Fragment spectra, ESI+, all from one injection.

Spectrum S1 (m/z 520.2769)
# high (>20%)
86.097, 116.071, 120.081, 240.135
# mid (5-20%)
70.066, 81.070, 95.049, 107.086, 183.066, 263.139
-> Likely formula C25H37N5O7 ([M+H]+, ion C25H38N5O7+). Elutes at 3.1 min.
Peaks:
- m/z 263.139 C14H19N2O3+
- m/z 240.135 C11H18N3O3+
- m/z 183.066 C9H11O4+
- m/z 120.081 C8H10N+
- m/z 116.071 C5H10NO2+
- m/z 107.086 C8H11+
- m/z 95.049 C6H7O+
- m/z 86.097 C5H12N+
- m/z 81.070 C6H9+
- m/z 70.066 C4H8N+

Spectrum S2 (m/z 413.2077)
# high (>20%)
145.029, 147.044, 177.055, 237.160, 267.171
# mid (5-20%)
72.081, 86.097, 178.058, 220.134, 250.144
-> Likely formula C23H28N2O5 ([M+H]+, ion C23H29N2O5+). Elutes at 3.1 min.
Peaks:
- m/z 267.171 C14H23N2O3+ loss of C9H6O2
- m/z 250.144 C14H20NO3+ loss of C9H9NO2
- m/z 237.160 C13H21N2O2+ loss of C10H8O3
- m/z 220.134 C13H18NO2+ loss of C10H11NO3
- m/z 177.055 C10H9O3+
- m/z 147.044 C9H7O2+
- m/z 145.029 C9H5O2+
- m/z 86.097 C5H12N+
- m/z 72.081 C4H10N+
Candidates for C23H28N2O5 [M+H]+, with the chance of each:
- COc1cc(C=CC(=O)NCCCCNC(=O)CCc2ccc(O)cc2)ccc1O (in silico), p=0.16
- something else, p=0.84

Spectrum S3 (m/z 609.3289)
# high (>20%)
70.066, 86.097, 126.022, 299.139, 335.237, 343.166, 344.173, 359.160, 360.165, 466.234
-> Likely formula C33H44N4O7 ([M+H]+, ion C33H45N4O7+). Likely class: Tetrapyrroles and derivatives. Elutes at 3.1 min.
Peaks:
- m/z 466.234 C26H32N3O5+ loss of C7H13NO2
- m/z 359.160 C19H23N2O5+
- m/z 344.173 C19H24N2O4+•
- m/z 343.166 C19H23N2O4+
- m/z 335.237 C24H31O+
- m/z 299.139 C17H19N2O3+
- m/z 86.097 C5H12N+
- m/z 70.066 C4H8N+

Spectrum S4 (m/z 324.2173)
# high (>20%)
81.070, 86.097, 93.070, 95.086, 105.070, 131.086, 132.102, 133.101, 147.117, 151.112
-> Composition C18H30NO4+; not identified further. Elutes at 3.1 min.
Peaks:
- m/z 151.112 C10H15O+ loss of C8H15NO3
- m/z 147.117 C11H15+ loss of C7H15NO4
- m/z 133.101 C10H13+ loss of C8H17NO4
- m/z 132.102 C6H14NO2+ loss of C12H16O2
- m/z 131.086 C10H11+ loss of C8H19NO4
- m/z 105.070 C8H9+
- m/z 95.086 C7H11+
- m/z 93.070 C7H9+
- m/z 86.097 C5H12N+
- m/z 81.070 C6H9+

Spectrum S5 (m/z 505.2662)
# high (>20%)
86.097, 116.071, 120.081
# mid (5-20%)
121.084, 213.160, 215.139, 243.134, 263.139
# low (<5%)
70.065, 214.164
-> Composition C25H37N4O7+; not identified further. Elutes at 3.1 min.
Peaks:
- m/z 263.139 C14H19N2O3+
- m/z 243.134 C11H19N2O4+
- m/z 215.139 C10H19N2O3+
- m/z 213.160 C11H21N2O2+
- m/z 120.081 C8H10N+
- m/z 116.071 C5H10NO2+
- m/z 86.097 C5H12N+
- m/z 70.065 C4H8N+

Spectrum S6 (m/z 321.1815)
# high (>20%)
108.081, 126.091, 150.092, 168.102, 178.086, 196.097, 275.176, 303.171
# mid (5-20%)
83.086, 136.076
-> Likely formula C17H24N2O4 ([M+H]+, ion C17H25N2O4+). Elutes at 3.2 min.
Peaks:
- m/z 303.171 C17H23N2O3+ loss of H2O
- m/z 275.176 C16H23N2O2+ loss of CH2O2
- m/z 196.097 C10H14NO3+ loss of C7H11NO
- m/z 178.086 C10H12NO2+ loss of C7H13NO2
- m/z 168.102 C9H14NO2+ loss of C8H11NO2
- m/z 150.092 C9H12NO+ loss of C8H13NO3
- m/z 136.076 C8H10NO+ loss of C9H15NO3
- m/z 126.091 C7H12NO+ loss of C10H13NO3
- m/z 108.081 C7H10N+
- m/z 83.086 C6H11+

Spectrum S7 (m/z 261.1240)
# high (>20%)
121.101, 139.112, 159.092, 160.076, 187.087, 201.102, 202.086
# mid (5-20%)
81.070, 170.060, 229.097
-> Composition C14H17N2O3+; not identified further. Elutes at 3.2 min.
Peaks:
- m/z 229.097 C13H13N2O2+ loss of CH4O
- m/z 202.086 C12H12NO2+ loss of C2H5NO
- m/z 201.102 C12H13N2O+ loss of C2H4O2
- m/z 187.087 C11H11N2O+ loss of C3H6O2
- m/z 170.060 C11H8NO+ loss of C3H9NO2
- m/z 160.076 C10H10NO+ loss of C4H7NO2
- m/z 159.092 C10H11N2+ loss of C4H6O3
- m/z 81.070 C6H9+ loss of C8H8N2O3

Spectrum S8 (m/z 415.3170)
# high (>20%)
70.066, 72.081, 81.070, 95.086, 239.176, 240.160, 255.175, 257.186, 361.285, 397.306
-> Likely formula C22H42N2O5 ([M+H]+, ion C22H43N2O5+). Elutes at 3.2 min.
Peaks:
- m/z 397.306 C22H41N2O4+ loss of H2O
- m/z 361.285 C22H37N2O2+ loss of 3 H2O
- m/z 257.186 C13H25N2O3+ loss of C9H18O2
- m/z 240.160 C13H22NO3+ loss of C9H21NO2
- m/z 239.176 C13H23N2O2+ loss of C9H20O3
- m/z 95.086 C7H11+
- m/z 81.070 C6H9+
- m/z 72.081 C4H10N+
- m/z 70.066 C4H8N+

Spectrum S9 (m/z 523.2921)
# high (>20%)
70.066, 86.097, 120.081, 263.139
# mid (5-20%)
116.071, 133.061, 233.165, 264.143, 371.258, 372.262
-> Likely formula C29H38N4O5 ([M+H]+, ion C29H39N4O5+). Elutes at 3.2 min.
Peaks:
- m/z 371.258 C24H35O3+ loss of C5H4N4O2
- m/z 263.139 C14H19N2O3+
- m/z 233.165 C14H21N2O+
- m/z 133.061 C4H9N2O3+
- m/z 120.081 C8H10N+
- m/z 116.071 C5H10NO2+
- m/z 86.097 C5H12N+
- m/z 70.066 C4H8N+

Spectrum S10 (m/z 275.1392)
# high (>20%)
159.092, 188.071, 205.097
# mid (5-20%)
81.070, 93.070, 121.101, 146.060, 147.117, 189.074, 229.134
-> Likely formula C15H18N2O3 ([M+H]+, ion C15H19N2O3+). Elutes at 3.3 min.
Peaks:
- m/z 229.134 C14H17N2O+ loss of CH2O2
- m/z 205.097 C11H13N2O2+ loss of C4H6O
- m/z 188.071 C11H10NO2+ loss of C4H9NO
- m/z 159.092 C10H11N2+ loss of C5H8O3
- m/z 147.117 C11H15+ loss of C4H4N2O3
- m/z 146.060 C9H8NO+ loss of C6H11NO2
- m/z 93.070 C7H9+ loss of C8H10N2O3
- m/z 81.070 C6H9+ loss of C9H10N2O3
Candidates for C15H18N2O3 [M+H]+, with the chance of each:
- C4:0 N-Acyl Tryptophan, CCCC(=O)NC(Cc1c[nH]c2ccccc12)C(=O)O (in silico), p=0.12
- 3-(1H-indol-3-yl)-2-(2-methylpropanamido)propanoic acid, CC(C)C(=O)NC(Cc1c[nH]c2ccccc12)C(=O)O, p=0.05
- something else, p=0.83

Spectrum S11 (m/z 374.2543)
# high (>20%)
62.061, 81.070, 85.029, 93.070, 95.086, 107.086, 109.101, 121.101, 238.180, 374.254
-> Level 3: CAR 12:1;O2 | C19H35NO6 | [M+H]+. Only the carbons, unsaturation and extra oxygens of the chain are known. Elutes at 3.3 min.
Peaks:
- m/z 374.254 precursor
- m/z 238.180 C14H24NO2+ loss of C5H12O4
- m/z 109.101 C8H13+
- m/z 107.086 C8H11+
- m/z 95.086 C7H11+
- m/z 93.070 C7H9+
- m/z 85.029 C4H5O2+
- m/z 81.070 C6H9+
- m/z 62.061 C2H8NO+

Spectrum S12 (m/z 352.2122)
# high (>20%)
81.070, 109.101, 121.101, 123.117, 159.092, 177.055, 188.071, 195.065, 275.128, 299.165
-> Composition C19H30NO5+; not identified further. Elutes at 3.3 min.
Peaks:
- m/z 299.165 C19H23O3+ loss of 2 H2O + NH3
- m/z 275.128 C16H19O4+ loss of C3H11NO
- m/z 195.065 C10H11O4+ loss of C9H19NO
- m/z 188.071 C11H10NO2+ loss of C8H20O3
- m/z 177.055 C10H9O3+ loss of C9H21NO2
- m/z 123.117 C9H15+
- m/z 109.101 C8H13+
- m/z 81.070 C6H9+

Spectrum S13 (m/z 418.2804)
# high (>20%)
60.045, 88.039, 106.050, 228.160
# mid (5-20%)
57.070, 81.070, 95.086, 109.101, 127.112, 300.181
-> Likely formula C21H39NO7 ([M+H]+, ion C21H40NO7+). Elutes at 3.3 min.
Peaks:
- m/z 300.181 C15H26NO5+ loss of C6H14O2
- m/z 228.160 C12H22NO3+ loss of C9H18O4
- m/z 127.112 C8H15O+
- m/z 109.101 C8H13+
- m/z 106.050 C3H8NO3+
- m/z 95.086 C7H11+
- m/z 88.039 C3H6NO2+
- m/z 81.070 C6H9+
- m/z 60.045 C2H6NO+
- m/z 57.070 C4H9+

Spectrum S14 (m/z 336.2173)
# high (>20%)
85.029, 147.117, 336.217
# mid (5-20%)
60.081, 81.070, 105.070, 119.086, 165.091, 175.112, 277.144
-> Composition C19H30NO4+; not identified further. Elutes at 3.4 min.
Peaks:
- m/z 336.217 precursor
- m/z 277.144 C16H21O4+ loss of C3H9N
- m/z 175.112 C12H15O+ loss of C7H15NO3
- m/z 165.091 C10H13O2+ loss of C9H17NO2
- m/z 147.117 C11H15+ loss of C8H15NO4
- m/z 119.086 C9H11+
- m/z 105.070 C8H9+
- m/z 85.029 C4H5O2+
- m/z 81.070 C6H9+
- m/z 60.081 C3H10N+

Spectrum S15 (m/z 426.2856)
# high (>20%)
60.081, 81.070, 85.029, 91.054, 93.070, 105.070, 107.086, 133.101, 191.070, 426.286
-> Lipid: CAR 16:3;O2 (C23H39NO6, [M+H]+). Only the carbons, unsaturation and extra oxygens of the chain are known. Elutes at 3.4 min.
Peaks:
- m/z 426.286 precursor
- m/z 191.070 C11H11O3+
- m/z 133.101 C10H13+
- m/z 107.086 C8H11+
- m/z 105.070 C8H9+
- m/z 93.070 C7H9+
- m/z 91.054 C7H7+
- m/z 85.029 C4H5O2+
- m/z 81.070 C6H9+
- m/z 60.081 C3H10N+

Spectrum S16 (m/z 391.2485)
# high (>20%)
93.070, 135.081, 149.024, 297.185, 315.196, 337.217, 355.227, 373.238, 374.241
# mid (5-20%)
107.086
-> Composition C23H35O5+; not identified further. Elutes at 3.4 min.
Peaks:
- m/z 373.238 C23H33O4+ loss of H2O
- m/z 355.227 C23H31O3+ loss of 2 H2O
- m/z 337.217 C23H29O2+ loss of 3 H2O
- m/z 315.196 C20H27O3+ loss of C3H8O2
- m/z 297.185 C20H25O2+ loss of C3H10O3
- m/z 149.024 C8H5O3+
- m/z 135.081 C9H11O+
- m/z 107.086 C8H11+
- m/z 93.070 C7H9+

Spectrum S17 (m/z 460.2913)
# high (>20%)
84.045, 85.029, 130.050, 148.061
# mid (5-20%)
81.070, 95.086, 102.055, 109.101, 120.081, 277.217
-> Likely formula C23H41NO8 ([M+H]+, ion C23H42NO8+). Elutes at 3.5 min.
Peaks:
- m/z 277.217 C18H29O2+ loss of C5H13NO6
- m/z 148.061 C5H10NO4+
- m/z 130.050 C5H8NO3+
- m/z 120.081 C8H10N+
- m/z 109.101 C8H13+
- m/z 102.055 C4H8NO2+
- m/z 95.086 C7H11+
- m/z 85.029 C4H5O2+
- m/z 84.045 C4H6NO+
- m/z 81.070 C6H9+

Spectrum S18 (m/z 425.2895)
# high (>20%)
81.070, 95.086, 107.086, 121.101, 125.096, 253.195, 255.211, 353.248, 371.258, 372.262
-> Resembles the [M+H-H2O]+ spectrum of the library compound (CC1CCC2(CO)C(C(=O)O)=CCCC2C1(C)CCC(CO)CCO, m/z 337.2373); the precursor differs by +C4H8O2. Ion formula C24H41O6+. The scaffold is a hypothesis. Elutes at 3.5 min.
Peaks:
- m/z 371.258 C24H35O3+ loss of 3 H2O
- m/z 353.248 C24H33O2+ loss of H8O4
- m/z 125.096 C8H13O+
- m/z 107.086 C8H11+
- m/z 95.086 C7H11+
- m/z 81.070 C6H9+

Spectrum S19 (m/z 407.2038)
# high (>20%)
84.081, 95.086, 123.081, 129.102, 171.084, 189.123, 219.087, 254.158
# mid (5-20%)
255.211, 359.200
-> Likely formula C18H34N2O4S2 ([M+H]+, ion C18H35N2O4S2+). Elutes at 3.6 min.
Peaks:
- m/z 359.200 C17H31N2O4S+ loss of CH4S
- m/z 254.158 C14H24NOS+ loss of C4H11NO3S
- m/z 219.087 C10H19OS2+ loss of C8H16N2O3
- m/z 189.123 C8H17N2O3+
- m/z 171.084 C9H15OS+
- m/z 129.102 C6H13N2O+
- m/z 123.081 C8H11O+
- m/z 95.086 C7H11+
- m/z 84.081 C5H10N+
Candidates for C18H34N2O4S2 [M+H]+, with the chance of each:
- CSCCC(CCCCC(=O)NCCCCC(NC(C)=O)C(=O)O)SC (in silico), p=0.12
- something else, p=0.88

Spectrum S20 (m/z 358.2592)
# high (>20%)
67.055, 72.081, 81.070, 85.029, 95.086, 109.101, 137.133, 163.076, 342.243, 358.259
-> acylcarnitine; CAR 12:1;O; C19H35NO5; [M+H]+. The places of the oxygens and of any double bond are not determined. Elutes at 3.7 min.
Peaks:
- m/z 358.259 precursor
- m/z 163.076 C10H11O2+ loss of C9H25NO3
- m/z 137.133 C10H17+
- m/z 109.101 C8H13+
- m/z 95.086 C7H11+
- m/z 85.029 C4H5O2+
- m/z 81.070 C6H9+
- m/z 72.081 C4H10N+
- m/z 67.055 C5H7+

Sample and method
Organism: Mus musculus
MS platform: Q Exactive
This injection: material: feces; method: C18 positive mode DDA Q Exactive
Study: Maternal Infant Mouse Antibiotics
Keywords: antibiotics, milk
Accession: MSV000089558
